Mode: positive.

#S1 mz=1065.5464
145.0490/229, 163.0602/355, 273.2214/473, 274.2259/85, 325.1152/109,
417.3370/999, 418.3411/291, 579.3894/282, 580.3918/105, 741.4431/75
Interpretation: Composition C51H85O23+; not identified further. Likely class: Steroids and steroid derivatives. Estimated probability 1.00. Retention time: 5.2 min.
Assigned peaks: 145.0490 C6H9O4+; 163.0602 C6H11O5+; 273.2214 C19H29O+; 417.3370 C27H45O3+; 741.4431 C39H65O13+

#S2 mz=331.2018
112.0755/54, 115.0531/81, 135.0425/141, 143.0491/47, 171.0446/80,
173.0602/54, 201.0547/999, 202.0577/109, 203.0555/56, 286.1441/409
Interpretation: C19H27N2O3+; most likely C19H26N2O3 as [M+H]+. No structure assigned. Likely class: Benzodioxoles. Estimated probability 0.99. Retention time: 6.2 min.
Assigned peaks: 112.0755 C6H10NO+; 115.0531 C9H7+; 143.0491 C10H7O+ loss of C9H20N2O2; 171.0446 C11H7O2+ loss of C8H20N2O; 173.0602 C11H9O2+ loss of C8H18N2O; 201.0547 C12H9O3+ loss of C7H18N2; 286.1441 C17H20NO3+ loss of C2H7N

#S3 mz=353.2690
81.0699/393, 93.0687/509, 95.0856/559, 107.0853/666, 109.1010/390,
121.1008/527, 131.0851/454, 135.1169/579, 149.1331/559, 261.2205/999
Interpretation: Composition C21H37O4+; not identified further. Estimated probability 1.00. Retention time: 6.5 min.
Assigned peaks: 81.0699 C6H9+; 93.0687 C7H9+; 95.0856 C7H11+; 107.0853 C8H11+; 109.1010 C8H13+; 121.1008 C9H13+; 131.0851 C10H11+; 135.1169 C10H15+; 149.1331 C11H17+; 261.2205 C18H29O+ loss of C3H8O3

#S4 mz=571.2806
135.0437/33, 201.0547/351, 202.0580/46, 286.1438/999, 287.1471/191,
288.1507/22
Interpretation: Composition C34H39N2O6+; not identified further. Likely class: Benzodioxoles. Estimated probability 1.00. Retention time: 6.1 min.
Assigned peaks: 201.0547 C12H9O3+; 286.1438 C17H20NO3+

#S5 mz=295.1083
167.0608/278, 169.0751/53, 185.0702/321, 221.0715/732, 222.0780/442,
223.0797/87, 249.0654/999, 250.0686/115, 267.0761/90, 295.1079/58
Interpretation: C17H15N2O3+; most likely C17H14N2O3 as [M+H]+. No structure assigned. Likely class: Harmala alkaloids. Estimated probability 0.97. Retention time: 6.0 min.
Assigned peaks: 167.0608 C11H7N2+ loss of C6H8O3; 169.0751 C11H9N2+ loss of C6H6O3; 185.0702 C11H9N2O+ loss of C6H6O2; 221.0715 C14H9N2O+ loss of C3H6O2; 222.0780 C14H10N2O+•; 249.0654 C15H9N2O2+ loss of C2H6O; 267.0761 C15H11N2O3+ loss of C2H4; 295.1079 C17H15N2O3+ precursor
Possible structures for C17H14N2O3 [M+H]+ (probability): CCOC(=O)C=CC(=O)c1nccc2c1[nH]c1ccccc12 (in silico): 0.19; ethyl 3-(7-formyl-9H-pyrido[3,4-b]indol-1-yl)prop-2-enoate, CCOC(=O)C=Cc1nccc2c1[nH]c1cc(C=O)ccc12: 0.04; none of these: 0.77

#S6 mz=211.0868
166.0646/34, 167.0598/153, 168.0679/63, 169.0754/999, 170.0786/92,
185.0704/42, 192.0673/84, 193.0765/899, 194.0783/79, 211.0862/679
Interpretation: Neutral formula C13H10N2O ([M+H]+); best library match 1-acetyl beta carboline, SMILES CC(=O)c1nccc2c1[nH]c1ccccc12. (Harmala alkaloids). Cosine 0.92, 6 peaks. Retention time: 5.4 min.
Assigned peaks: 166.0646 C12H8N+ loss of CH3NO; 167.0598 C11H7N2+ loss of C2H4O; 169.0754 C11H9N2+ loss of C2H2O; 185.0704 C11H9N2O+ loss of C2H2; 193.0765 C13H9N2+ loss of H2O; 211.0862 C13H11N2O+ precursor

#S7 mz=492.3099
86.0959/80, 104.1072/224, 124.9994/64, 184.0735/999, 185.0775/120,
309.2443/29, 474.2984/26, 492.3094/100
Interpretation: lysophosphatidylcholine; LPC 16:2; C24H46NO7P; [M+H]+. Double-bond position and branching are not determined. Retention time: 6.3 min.
Assigned peaks: 86.0959 C5H12N+; 104.1072 C5H14NO+; 124.9994 C2H6O4P+; 184.0735 C5H15NO4P+; 492.3094 C24H47NO7P+ precursor

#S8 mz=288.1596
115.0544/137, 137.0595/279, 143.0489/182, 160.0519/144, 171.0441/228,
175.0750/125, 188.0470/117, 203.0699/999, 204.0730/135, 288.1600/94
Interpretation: Composition C17H22NO3+; not identified further. Likely class: Phenols. Estimated probability 1.00. Retention time: 5.4 min.
Assigned peaks: 115.0544 C9H7+ loss of C8H15NO3; 137.0595 C8H9O2+ loss of C9H13NO; 143.0489 C10H7O+ loss of C7H15NO2; 160.0519 C10H8O2+•; 171.0441 C11H7O2+ loss of C6H15NO; 175.0750 C11H11O2+ loss of C6H11NO; 188.0470 C11H8O3+•; 203.0699 C12H11O3+ loss of C5H11N; 288.1600 C17H22NO3+ precursor

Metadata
Source given for the study: food metagenome
Instrument: maXis
Preparation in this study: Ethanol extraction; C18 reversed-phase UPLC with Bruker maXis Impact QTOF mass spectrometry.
Extract: ethanol
Method: C18 RP-UPLC, Bruker maXis Impact QTOF
Material: food
Study: ONR - Human Diet - QTOF
